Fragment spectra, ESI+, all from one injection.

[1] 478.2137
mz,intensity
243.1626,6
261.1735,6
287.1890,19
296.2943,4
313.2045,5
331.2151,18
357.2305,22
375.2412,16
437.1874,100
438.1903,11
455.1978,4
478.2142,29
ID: No confident match or formula. RT 6.3 min.

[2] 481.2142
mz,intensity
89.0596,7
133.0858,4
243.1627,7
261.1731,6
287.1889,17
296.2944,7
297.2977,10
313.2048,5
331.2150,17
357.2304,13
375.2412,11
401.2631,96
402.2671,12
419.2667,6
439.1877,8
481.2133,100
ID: Not annotated. RT 6.3 min.

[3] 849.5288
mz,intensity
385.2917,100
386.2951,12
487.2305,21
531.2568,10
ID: No annotation. RT 6.3 min.

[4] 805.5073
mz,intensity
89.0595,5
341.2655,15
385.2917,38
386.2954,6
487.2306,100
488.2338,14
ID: Not annotated. RT 6.3 min.

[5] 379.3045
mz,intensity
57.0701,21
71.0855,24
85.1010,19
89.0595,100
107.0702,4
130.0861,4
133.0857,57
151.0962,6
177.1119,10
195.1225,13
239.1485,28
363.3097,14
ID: Ion formula C20H43O6+; adduct and structure open. (p = 1.00). RT 6.4 min.
Peak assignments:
- 239.1485 C10H23O6+
- 195.1225 C8H19O5+
- 177.1119 C8H17O4+
- 151.0962 C6H15O4+
- 133.0857 C6H13O3+
- 107.0702 C4H11O3+
- 89.0595 C4H9O2+
- 85.1010 C6H13+
- 71.0855 C5H11+
- 57.0701 C4H9+

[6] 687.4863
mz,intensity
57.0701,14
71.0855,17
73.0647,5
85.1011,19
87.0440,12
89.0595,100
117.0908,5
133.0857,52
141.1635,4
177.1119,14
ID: Ion formula C34H71O13+; adduct and structure open. (p = 0.96). RT 6.5 min.
Peak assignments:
- 177.1119 C8H17O4+
- 141.1635 C10H21+
- 133.0857 C6H13O3+
- 117.0908 C6H13O2+
- 89.0595 C4H9O2+
- 87.0440 C4H7O2+
- 85.1011 C6H13+
- 73.0647 C4H9O+
- 71.0855 C5H11+
- 57.0701 C4H9+

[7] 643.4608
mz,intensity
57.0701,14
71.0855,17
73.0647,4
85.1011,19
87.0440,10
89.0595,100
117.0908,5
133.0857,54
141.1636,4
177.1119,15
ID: Ion formula C32H67O12+; adduct and structure open. Class: Organooxygen compounds. (p = 0.98). RT 6.5 min.
Peak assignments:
- 177.1119 C8H17O4+
- 141.1636 C10H21+
- 133.0857 C6H13O3+
- 117.0908 C6H13O2+
- 89.0595 C4H9O2+
- 87.0440 C4H7O2+
- 85.1011 C6H13+
- 73.0647 C4H9O+
- 71.0855 C5H11+
- 57.0701 C4H9+

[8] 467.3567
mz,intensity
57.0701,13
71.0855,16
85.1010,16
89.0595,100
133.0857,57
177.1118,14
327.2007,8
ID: Ion C24H51O8+, likely [M+H]+ of C24H50O8; structure open. Class: Organooxygen compounds. (p = 0.98). RT 6.5 min.
Chance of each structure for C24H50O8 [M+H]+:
- 0.47 CCCCCCCCCCOCCOCCOCCOCCOCCOCCOCCO
- 0.53 not listed
Peak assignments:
- 327.2007 C14H31O8+
- 177.1118 C8H17O4+
- 133.0857 C6H13O3+
- 89.0595 C4H9O2+
- 85.1010 C6H13+
- 71.0855 C5H11+
- 57.0701 C4H9+

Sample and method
Source given for the study: built environment
Mass spectrometer: Q Exactive
Surface location: garbage_can
Method: C18 positive ESI Q Exactive Plus
Material: metal surface swab
Setting: office building
Extract: 50% ethanol
Study: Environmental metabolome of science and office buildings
Keywords: built environment
